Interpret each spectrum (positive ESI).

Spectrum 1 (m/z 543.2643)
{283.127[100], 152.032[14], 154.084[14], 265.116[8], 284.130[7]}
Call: Ion formula C22H40N4NaO10+; adduct and structure open. (p = 0.99). Retention time: 68 s.
Peak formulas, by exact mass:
  283.127 C11H20N2NaO5+
  265.116 C11H18N2NaO4+
  154.084 C6H13NNaO2+
  152.032 C5H7NNaO3+

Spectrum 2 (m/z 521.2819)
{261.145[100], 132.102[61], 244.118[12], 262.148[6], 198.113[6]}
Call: Ion formula C22H41N4O10+; adduct and structure open. (p = 0.99). Retention time: 72 s.
Peak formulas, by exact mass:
  261.145 C11H21N2O5+
  244.118 C11H18NO5+
  198.113 C10H16NO3+
  132.102 C6H14NO2+

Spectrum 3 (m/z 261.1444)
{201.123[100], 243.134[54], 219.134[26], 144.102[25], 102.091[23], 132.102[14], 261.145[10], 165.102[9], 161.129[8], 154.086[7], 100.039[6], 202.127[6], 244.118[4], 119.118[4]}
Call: Ion C11H21N2O5+, likely [M+H]+ of C11H20N2O5; structure open. (p = 0.98). Retention time: 82 s.
Candidates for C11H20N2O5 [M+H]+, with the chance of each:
  20% CC(=O)N(O)CCCCCNC(=O)CCC(=O)O (in silico)
  80% something else
Peak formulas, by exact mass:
  261.145 C11H21N2O5+ precursor
  244.118 C11H18NO5+
  243.134 C11H19N2O4+
  219.134 C9H19N2O4+
  201.123 C9H17N2O3+
  165.102 C9H13N2O+
  161.129 C7H17N2O2+
  154.086 C8H12NO2+
  144.102 C7H14NO2+
  132.102 C6H14NO2+
  119.118 C5H15N2O+
  102.091 C5H12NO+
  100.039 C4H6NO2+

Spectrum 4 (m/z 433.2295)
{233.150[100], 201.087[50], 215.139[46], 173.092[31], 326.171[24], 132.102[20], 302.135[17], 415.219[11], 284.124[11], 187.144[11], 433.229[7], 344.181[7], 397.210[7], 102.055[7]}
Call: Ion C18H33N4O8+, likely [M+H]+ of C18H32N4O8; structure open. (p = 1.00). Retention time: 86 s.
Peak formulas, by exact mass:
  433.229 C18H33N4O8+ precursor
  415.219 C18H31N4O7+
  397.210 C18H29N4O6+
  344.181 C15H26N3O6+
  326.171 C15H24N3O5+
  302.135 C12H20N3O6+
  284.124 C12H18N3O5+
  233.150 C10H21N2O4+
  215.139 C10H19N2O3+
  201.087 C8H13N2O4+
  187.144 C9H19N2O2+
  173.092 C7H13N2O3+
  132.102 C6H14NO2+
  102.055 C4H8NO2+

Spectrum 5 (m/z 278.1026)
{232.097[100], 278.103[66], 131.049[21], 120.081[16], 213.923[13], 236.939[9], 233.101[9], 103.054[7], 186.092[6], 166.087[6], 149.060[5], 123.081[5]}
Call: Ion C14H16NO5+, likely [M+H]+ of C14H15NO5; structure open. Likely class: Carboxylic acids and derivatives. (p = 0.77). Retention time: 92 s.
Candidates, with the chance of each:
  13% O=C(O)C1CCC(=O)N1C(Cc1ccccc1)C(=O)O as [M+H]+ (in silico)
  12% 2-[[(1R)-1-carboxy-2-phenylethyl]amino]pentanedioic acid, O=C(O)CCC(NC(Cc1ccccc1)C(=O)O)C(=O)O as [M+H-H2O]+
  7% O=C(O)C1CC(=O)N(C(Cc2ccccc2)C(=O)O)C1 as [M+H]+
  4% CC(=CC(=O)O)C(=O)NC(Cc1ccccc1)C(=O)O as [M+H]+
  64% something else
Peak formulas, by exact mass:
  278.103 C14H16NO5+ precursor
  232.097 C13H14NO3+
  186.092 C12H12NO+
  166.087 C9H12NO2+
  149.060 C9H9O2+
  131.049 C9H7O+
  120.081 C8H10N+
  103.054 C8H7+

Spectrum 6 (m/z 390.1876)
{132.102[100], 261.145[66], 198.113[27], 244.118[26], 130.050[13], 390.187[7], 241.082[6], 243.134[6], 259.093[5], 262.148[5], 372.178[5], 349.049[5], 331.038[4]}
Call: Ion C16H28N3O8+, likely [M+H]+ of C16H27N3O8; structure open. (p = 0.98). Retention time: 98 s.
Peak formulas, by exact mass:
  390.187 C16H28N3O8+ precursor
  372.178 C16H26N3O7+
  261.145 C11H21N2O5+
  259.093 C10H15N2O6+
  244.118 C11H18NO5+
  243.134 C11H19N2O4+
  241.082 C10H13N2O5+
  198.113 C10H16NO3+
  132.102 C6H14NO2+
  130.050 C5H8NO3+

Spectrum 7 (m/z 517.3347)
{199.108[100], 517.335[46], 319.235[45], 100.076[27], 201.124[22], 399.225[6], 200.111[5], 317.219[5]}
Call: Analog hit: deferoxamine | CC(=O)N(O)CCCCCNC(=O)CCC(=O)N(O)CCCCCNC(=O)CCC(=O)N(O)CCCCCN | [M+H]+ | delta -44.0262 | -C2H4O. That gives C23H44N6O7 ([M+H]+). The link is tentative. Retention time: 105 s.
Peak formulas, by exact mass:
  517.335 C23H45N6O7+ precursor
  319.235 C14H31N4O4+
  317.219 C14H29N4O4+
  201.124 C9H17N2O3+
  199.108 C9H15N2O3+
  100.076 C5H10NO+

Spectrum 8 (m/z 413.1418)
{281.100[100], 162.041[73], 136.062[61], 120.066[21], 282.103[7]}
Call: Neutral formula C15H20N6O8 ([M+H]+); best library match N6-Threonylcarbamoyladenosine, SMILES CC(O)C(NC(=O)Nc1ncnc2c1ncn2C1OC(CO)C(O)C1O)C(=O)O. Retention time: 105 s.
Peak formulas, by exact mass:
  281.100 C10H13N6O4+ (piece *n1cnc2c(NC(=O)NC(C(=O)O)C(C)O)ncnc21)
  162.041 C6H4N5O+
  136.062 C5H6N5+ protonated adenine
  120.066 C4H10NO3+ (piece *NC(C(=O)O)C(C)O)

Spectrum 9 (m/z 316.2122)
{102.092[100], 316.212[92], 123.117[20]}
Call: Ion C16H30NO5+, likely [M+H]+ of C16H29NO5; structure open. Likely class: Fatty Acyls. (p = 0.90). Retention time: 111 s.
Candidates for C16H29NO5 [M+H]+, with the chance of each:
  11% COC(=O)CCC(=O)OCCN1C(C)(C)CC(O)CC1(C)C
  3% CC1(C)CC(OC(=O)CCCC(=O)O)CC(C)(C)N1CCO (in silico)
  3% COC(=O)CCC(=O)OC1CC(C)(C)N(CCO)C(C)(C)C1 (in silico)
  83% something else
Peak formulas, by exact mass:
  316.212 C16H30NO5+ precursor
  123.117 C9H15+
  102.092 C5H12NO+

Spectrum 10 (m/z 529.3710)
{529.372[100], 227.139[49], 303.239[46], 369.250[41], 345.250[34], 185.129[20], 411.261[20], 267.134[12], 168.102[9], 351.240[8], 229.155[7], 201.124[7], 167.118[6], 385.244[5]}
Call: Ion C25H49N6O6+, likely [M+H]+ of C25H48N6O6; structure open. (p = 0.99). Retention time: 121 s.
Candidates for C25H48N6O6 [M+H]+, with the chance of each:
  5% CC(=O)NCCCCCNC(=O)CCC(=O)NCCCCCNC(=O)CCC(=O)N(O)CCCCCN (in silico)
  4% CC(=O)NCCCCCNC(=O)CCC(=O)N(O)CCCCCNC(=O)CCC(=O)NCCCCCN (in silico)
  3% CC(=O)NCCCCCNC(=O)CCC(=O)NCCCCCNC(=O)CCC(=O)NCCCCCNO
  88% something else
Peak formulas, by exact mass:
  529.372 C25H49N6O6+ precursor
  411.261 C20H35N4O5+
  385.244 C18H33N4O5+
  369.250 C18H33N4O4+
  351.240 C18H31N4O3+
  345.250 C16H33N4O4+
  303.239 C14H31N4O3+
  267.134 C13H19N2O4+
  229.155 C11H21N2O3+
  227.139 C11H19N2O3+
  201.124 C9H17N2O3+
  185.129 C9H17N2O2+
  168.102 C9H14NO2+
  167.118 C9H15N2O+

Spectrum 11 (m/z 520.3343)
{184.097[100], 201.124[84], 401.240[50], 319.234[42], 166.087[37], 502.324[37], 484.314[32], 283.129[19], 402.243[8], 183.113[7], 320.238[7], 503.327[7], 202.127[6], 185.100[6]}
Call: Ion C23H46N5O8+, likely [M+H]+ of C23H45N5O8; structure open. Likely class: Fatty Acyls. (p = 0.98). Retention time: 122 s.
Peak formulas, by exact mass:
  502.324 C23H44N5O7+
  484.314 C23H42N5O6+
  401.240 C18H33N4O6+
  319.234 C14H31N4O4+
  283.129 C13H19N2O5+
  201.124 C9H17N2O3+
  184.097 C9H14NO3+
  183.113 C9H15N2O2+
  166.087 C9H12NO2+

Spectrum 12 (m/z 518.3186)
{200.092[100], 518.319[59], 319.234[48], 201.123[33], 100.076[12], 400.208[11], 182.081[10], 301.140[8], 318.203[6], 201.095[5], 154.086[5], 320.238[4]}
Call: Ion C23H44N5O8+, likely [M+H]+ of C23H43N5O8; structure open. (p = 0.99). Retention time: 122 s.
Candidates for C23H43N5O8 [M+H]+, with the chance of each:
  9% NCCCCCN(O)C(=O)CCC(=O)NCCCCCN(O)C(=O)CCC(=O)NCCCCC(=O)O (in silico)
  8% CC(C)C(NC(=O)CCC(=O)N(O)CCCCCNC(=O)CCC(=O)N(O)CCCCCN)C(=O)O (in silico)
  83% something else
Peak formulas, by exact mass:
  518.319 C23H44N5O8+ precursor
  400.208 C18H30N3O7+
  319.234 C14H31N4O4+
  318.203 C14H28N3O5+
  301.140 C13H21N2O6+
  201.123 C9H17N2O3+
  200.092 C9H14NO4+
  182.081 C9H12NO3+
  154.086 C8H12NO2+
  100.076 C5H10NO+

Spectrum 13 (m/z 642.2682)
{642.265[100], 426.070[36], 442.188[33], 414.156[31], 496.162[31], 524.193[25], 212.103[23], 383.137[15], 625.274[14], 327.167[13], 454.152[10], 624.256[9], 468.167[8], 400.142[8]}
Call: Formula only (level 4): C30H36FN7O8, [M+H]+. Retention time: 127 s.
Peak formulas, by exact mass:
  642.265 C30H37FN7O8+ precursor
  624.256 C30H35FN7O7+
  426.070 C18H12N5O8+
  383.137 C16H20FN4O6+

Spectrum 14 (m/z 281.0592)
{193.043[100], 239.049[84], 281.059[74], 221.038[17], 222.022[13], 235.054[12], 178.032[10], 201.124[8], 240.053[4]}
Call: Ion C12H13N2O4S+, likely [M+H]+ of C12H12N2O4S; structure open. (p = 1.00). Retention time: 127 s.
Candidates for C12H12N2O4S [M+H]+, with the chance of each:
  16% CC(=O)NC(Cc1cc(O)c2ncsc2c1)C(=O)O (in silico)
  3% CC(=O)NC(Cc1ccc(O)c2ncsc12)C(=O)O (in silico)
  81% something else
Peak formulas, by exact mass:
  281.059 C12H13N2O4S+ precursor
  239.049 C10H11N2O3S+
  235.054 C11H11N2O2S+
  222.022 C10H8NO3S+
  221.038 C10H9N2O2S+
  193.043 C9H9N2OS+
  178.032 C9H8NOS+

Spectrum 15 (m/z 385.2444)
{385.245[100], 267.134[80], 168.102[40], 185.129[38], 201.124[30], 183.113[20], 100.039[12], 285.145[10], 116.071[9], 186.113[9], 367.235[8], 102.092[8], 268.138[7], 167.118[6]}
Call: Ion formula C18H33N4O5+; adduct and structure open. (p = 0.98). Retention time: 130 s.
Peak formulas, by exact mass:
  385.245 C18H33N4O5+ precursor
  367.235 C18H31N4O4+
  285.145 C13H21N2O5+
  267.134 C13H19N2O4+
  201.124 C9H17N2O3+
  186.113 C9H16NO3+
  185.129 C9H17N2O2+
  183.113 C9H15N2O2+
  168.102 C9H14NO2+
  167.118 C9H15N2O+
  116.071 C5H10NO2+
  102.092 C5H12NO+
  100.039 C4H6NO2+

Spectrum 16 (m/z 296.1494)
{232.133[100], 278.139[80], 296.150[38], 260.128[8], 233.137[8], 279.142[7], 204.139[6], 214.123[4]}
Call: Ion formula probably C15H22NO5+. This ion alone may not settle the call. (p = 0.64). Retention time: 133 s.
Peak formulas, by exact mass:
  296.150 C15H22NO5+ precursor
  278.139 C15H20NO4+
  260.128 C15H18NO3+
  232.133 C14H18NO2+
  214.123 C14H16NO+
  204.139 C13H18NO+

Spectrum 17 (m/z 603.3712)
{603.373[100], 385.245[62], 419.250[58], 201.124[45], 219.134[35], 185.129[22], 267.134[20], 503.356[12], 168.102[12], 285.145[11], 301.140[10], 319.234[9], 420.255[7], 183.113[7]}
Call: Ion C27H51N6O9+, likely [M+H]+ of C27H50N6O9; structure open. (p = 0.99). Retention time: 133 s.
Candidates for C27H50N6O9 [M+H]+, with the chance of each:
  12% NCCCCCNC(=O)CCC(=O)N(O)CCCCCNC(=O)CCC(=O)N(O)CCCCCNC(=O)CCC(=O)O (in silico)
  88% something else
Peak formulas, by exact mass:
  603.373 C27H51N6O9+ precursor
  503.356 C23H47N6O6+
  419.250 C18H35N4O7+
  319.234 C14H31N4O4+
  285.145 C13H21N2O5+
  267.134 C13H19N2O4+
  219.134 C9H19N2O4+
  201.124 C9H17N2O3+
  185.129 C9H17N2O2+
  183.113 C9H15N2O2+
  168.102 C9H14NO2+

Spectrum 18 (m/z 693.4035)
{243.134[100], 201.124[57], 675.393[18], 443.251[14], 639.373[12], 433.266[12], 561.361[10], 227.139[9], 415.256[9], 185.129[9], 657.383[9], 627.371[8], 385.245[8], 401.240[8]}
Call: Ion C30H57N6O12+, likely [M+H]+ of C30H56N6O12; structure open. (p = 0.96). Retention time: 134 s.
Peak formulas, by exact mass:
  675.393 C30H55N6O11+
  657.383 C30H53N6O10+
  639.373 C30H51N6O9+
  627.371 C29H51N6O9+
  561.361 C25H49N6O8+
  433.266 C19H37N4O7+
  401.240 C18H33N4O6+
  243.134 C11H19N2O4+
  227.139 C11H19N2O3+
  201.124 C9H17N2O3+
  185.129 C9H17N2O2+

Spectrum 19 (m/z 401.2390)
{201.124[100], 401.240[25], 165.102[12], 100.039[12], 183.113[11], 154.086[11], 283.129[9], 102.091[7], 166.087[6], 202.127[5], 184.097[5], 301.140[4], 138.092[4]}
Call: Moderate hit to Bisucaberin, O=C1CCC(=O)N(O)CCCCCNC(=O)CCC(=O)N(O)CCCCCN1; C18H32N4O6 as [M+H]+. The formula is firmer than the structure. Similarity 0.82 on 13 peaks. Retention time: 134 s.
Peak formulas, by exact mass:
  401.240 C18H33N4O6+ precursor
  283.129 C13H19N2O5+
  201.124 C9H17N2O3+
  184.097 C9H14NO3+
  183.113 C9H15N2O2+
  166.087 C9H12NO2+
  165.102 C9H13N2O+
  154.086 C8H12NO2+
  138.092 C8H12NO+
  100.039 C4H6NO2+

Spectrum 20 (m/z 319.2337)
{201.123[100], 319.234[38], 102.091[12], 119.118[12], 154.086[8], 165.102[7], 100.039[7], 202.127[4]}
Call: Ion C14H31N4O4+, likely [M+H]+ of C14H30N4O4; structure open. (p = 0.90). Retention time: 135 s.
Candidates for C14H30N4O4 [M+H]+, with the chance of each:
  17% NCCCCCN(O)C(=O)CCC(=O)NCCCCCNO (in silico)
  4% NCCCCCN(O)C(=O)CCC(=O)N(O)CCCCCN (in silico)
  79% something else
Peak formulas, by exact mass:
  319.234 C14H31N4O4+ precursor
  201.123 C9H17N2O3+
  165.102 C9H13N2O+
  154.086 C8H12NO2+
  119.118 C5H15N2O+
  102.091 C5H12NO+
  100.039 C4H6NO2+

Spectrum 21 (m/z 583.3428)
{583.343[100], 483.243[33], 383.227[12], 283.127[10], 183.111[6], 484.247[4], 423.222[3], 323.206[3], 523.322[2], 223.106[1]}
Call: deferoxamine, CC(=O)N(O)CCCCCNC(=O)CCC(=O)N(O)CCCCCNC(=O)CCC(=O)N(O)CCCCCN or a close isomer (C25H48N6O8, [M+Na]+). Likely class: Fatty Acyls. (p = 1.00). Retention time: 136 s.
Candidates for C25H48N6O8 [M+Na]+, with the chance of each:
  36% deferoxamine, CC(=O)N(O)CCCCCNC(=O)CCC(=O)N(O)CCCCCNC(=O)CCC(=O)N(O)CCCCCN
  10% CCCC(CNC(=O)CCC(=O)N(O)CCCCCN)N(O)C(=O)CCC(=O)NCCCCCN(O)C(C)=O
  9% CCC(=O)N(C(=O)N(O)CCCCCN)C(CC)CCN(O)C(=O)CCC(=O)NCCCCCN(O)C(C)=O
  8% CC(=O)ONCCCCCNC(=O)CCC(=O)N(O)CCCCCNC(=O)CCC(=O)N(O)CCCCCN
  37% something else
Peak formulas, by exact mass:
  583.343 C25H48N6NaO8+ precursor
  523.322 C23H44N6NaO6+
  483.243 C20H36N4NaO8+
  423.222 C18H32N4NaO6+
  383.227 C16H32N4NaO5+
  283.127 C11H20N2NaO5+
  223.106 C9H16N2NaO3+
  183.111 C7H16N2NaO2+

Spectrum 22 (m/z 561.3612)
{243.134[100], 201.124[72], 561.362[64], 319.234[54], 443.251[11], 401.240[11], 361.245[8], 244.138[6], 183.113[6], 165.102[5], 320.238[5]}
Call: C25H48N6O8, seen as [M+H]+. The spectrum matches deferoxamine, ON(CCCCCNC(=O)CCC(=O)N(O)CCCCCNC(=O)CCC(=O)N(O)CCCCCN)C(C)=O (MSI level 2). Retention time: 137 s.
Peak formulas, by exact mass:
  561.362 C25H49N6O8+ precursor
  443.251 C20H35N4O7+
  401.240 C18H33N4O6+
  361.245 C16H33N4O5+
  319.234 C14H31N4O4+ (piece *N(O)CCCCCNC(=O)CCC(=O)N(O)CCCCCN)
  243.134 C11H19N2O4+ (piece *C(=O)CCC(=O)NCCCCCN(O)C(C)=O)
  201.124 C9H17N2O3+
  183.113 C9H15N2O2+
  165.102 C9H13N2O+

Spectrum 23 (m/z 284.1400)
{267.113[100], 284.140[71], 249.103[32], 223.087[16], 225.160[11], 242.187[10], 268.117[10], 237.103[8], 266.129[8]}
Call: Ion formula C16H18N3O2+; adduct and structure open. (p = 0.97). Retention time: 139 s.
Peak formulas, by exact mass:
  284.140 C16H18N3O2+ precursor
  267.113 C16H15N2O2+
  266.129 C16H16N3O+
  249.103 C16H13N2O+
  237.103 C15H13N2O+
  223.087 C14H11N2O+

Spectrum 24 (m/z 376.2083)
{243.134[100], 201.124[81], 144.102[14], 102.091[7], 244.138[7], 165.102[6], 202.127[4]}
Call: Ion C16H30N3O7+, likely [M+H]+ of C16H29N3O7; structure open. (p = 0.95). Retention time: 140 s.
Candidates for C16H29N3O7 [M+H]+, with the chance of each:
  22% CC(=O)N(O)CCCCCNC(=O)CCC(=O)N(O)CCCCC(=O)O (in silico)
  78% something else
Peak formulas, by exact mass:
  243.134 C11H19N2O4+
  201.124 C9H17N2O3+
  165.102 C9H13N2O+
  144.102 C7H14NO2+
  102.091 C5H12NO+

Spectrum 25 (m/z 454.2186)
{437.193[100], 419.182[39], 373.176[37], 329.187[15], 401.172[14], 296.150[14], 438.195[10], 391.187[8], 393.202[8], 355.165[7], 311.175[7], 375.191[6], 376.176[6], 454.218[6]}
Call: Ion formula probably C21H32N3O8+. (p = 0.84). Retention time: 143 s.
Peak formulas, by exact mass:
  454.218 C21H32N3O8+ precursor
  437.193 C21H29N2O8+
  419.182 C21H27N2O7+
  401.172 C21H25N2O6+
  393.202 C20H29N2O6+
  391.187 C20H27N2O6+
  376.176 C20H26NO6+
  375.191 C20H27N2O5+
  373.176 C20H25N2O5+
  355.165 C20H23N2O4+
  329.187 C19H25N2O3+
  311.175 C19H23N2O2+
  296.150 C15H22NO5+

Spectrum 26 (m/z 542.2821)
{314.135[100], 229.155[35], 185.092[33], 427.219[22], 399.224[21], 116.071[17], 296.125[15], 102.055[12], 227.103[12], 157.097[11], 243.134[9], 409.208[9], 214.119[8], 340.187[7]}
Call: Ion C24H40N5O9+, likely [M+H]+ of C24H39N5O9; structure open. (p = 1.00). Retention time: 143 s.
Peak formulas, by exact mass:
  427.219 C19H31N4O7+
  409.208 C19H29N4O6+
  399.224 C18H31N4O6+
  340.187 C16H26N3O5+
  314.135 C13H20N3O6+
  296.125 C13H18N3O5+
  243.134 C11H19N2O4+
  229.155 C11H21N2O3+
  227.103 C10H15N2O4+
  214.119 C9H16N3O3+
  185.092 C8H13N2O3+
  157.097 C7H13N2O2+
  116.071 C5H10NO2+
  102.055 C4H8NO2+

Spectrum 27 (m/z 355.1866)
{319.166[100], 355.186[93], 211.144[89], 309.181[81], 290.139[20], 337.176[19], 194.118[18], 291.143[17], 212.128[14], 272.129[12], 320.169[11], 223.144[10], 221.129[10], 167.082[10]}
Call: Ion C17H27N2O6+, likely [M+H]+ of C17H26N2O6; structure open. (p = 0.84). Retention time: 144 s.
Candidates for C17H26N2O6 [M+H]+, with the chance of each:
  27% CC(C)CC1C(=O)N2CCCC2C2(O)OC(C(=O)O)(C(C)C)C(=O)N12
  73% something else
Peak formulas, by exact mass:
  355.186 C17H27N2O6+ precursor
  337.176 C17H25N2O5+
  319.166 C17H23N2O4+
  309.181 C16H25N2O4+
  290.139 C16H20NO4+
  272.129 C16H18NO3+
  223.144 C12H19N2O2+
  221.129 C12H17N2O2+
  212.128 C11H18NO3+
  211.144 C11H19N2O2+
  194.118 C11H16NO2+
  167.082 C8H11N2O2+

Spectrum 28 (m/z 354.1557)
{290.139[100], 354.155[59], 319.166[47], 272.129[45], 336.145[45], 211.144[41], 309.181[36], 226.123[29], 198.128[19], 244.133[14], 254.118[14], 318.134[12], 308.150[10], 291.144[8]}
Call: Ion formula C17H24NO7+; adduct and structure open. (p = 0.91). Retention time: 146 s.
Peak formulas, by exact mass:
  354.155 C17H24NO7+ precursor
  336.145 C17H22NO6+
  318.134 C17H20NO5+
  308.150 C16H22NO5+
  290.139 C16H20NO4+
  272.129 C16H18NO3+
  254.118 C16H16NO2+
  244.133 C15H18NO2+
  226.123 C15H16NO+
  198.128 C14H16N+

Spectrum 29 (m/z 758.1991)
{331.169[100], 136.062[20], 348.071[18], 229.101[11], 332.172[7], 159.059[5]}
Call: Ion formula C25H42N7O14P2S+; adduct and structure open. (p = 0.94). Retention time: 146 s.
Peak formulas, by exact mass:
  159.059 C6H11N2OS+
  136.062 C5H6N5+

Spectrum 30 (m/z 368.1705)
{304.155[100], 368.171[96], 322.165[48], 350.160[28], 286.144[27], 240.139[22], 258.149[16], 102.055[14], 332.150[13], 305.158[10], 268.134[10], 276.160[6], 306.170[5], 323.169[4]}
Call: Ion C18H26NO7+, likely [M+H]+ of C18H25NO7; structure open. (p = 0.95). Retention time: 148 s.
Peak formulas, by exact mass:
  368.171 C18H26NO7+ precursor
  350.160 C18H24NO6+
  332.150 C18H22NO5+
  322.165 C17H24NO5+
  306.170 C17H24NO4+
  304.155 C17H22NO4+
  286.144 C17H20NO3+
  276.160 C16H22NO3+
  268.134 C17H18NO2+
  258.149 C16H20NO2+
  240.139 C16H18NO+
  102.055 C4H8NO2+

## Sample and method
Species: Streptomyces sp.
MS platform: Q Exactive
Preparation in this study: Strains grown 14 days at 28 C on solid ISP-2 in 96-deep-well plates, extracted with methanol by sonication, dried, redissolved in 50% methanol. Kinetex C18 UHPLC, Q Exactive, positive mode DDA.
Run details: time: 14 days; material: culture extract; extract: methanol; method: C18 reversed phase, positive mode DDA, Q Exactive; medium: ISP-2 agar
Project: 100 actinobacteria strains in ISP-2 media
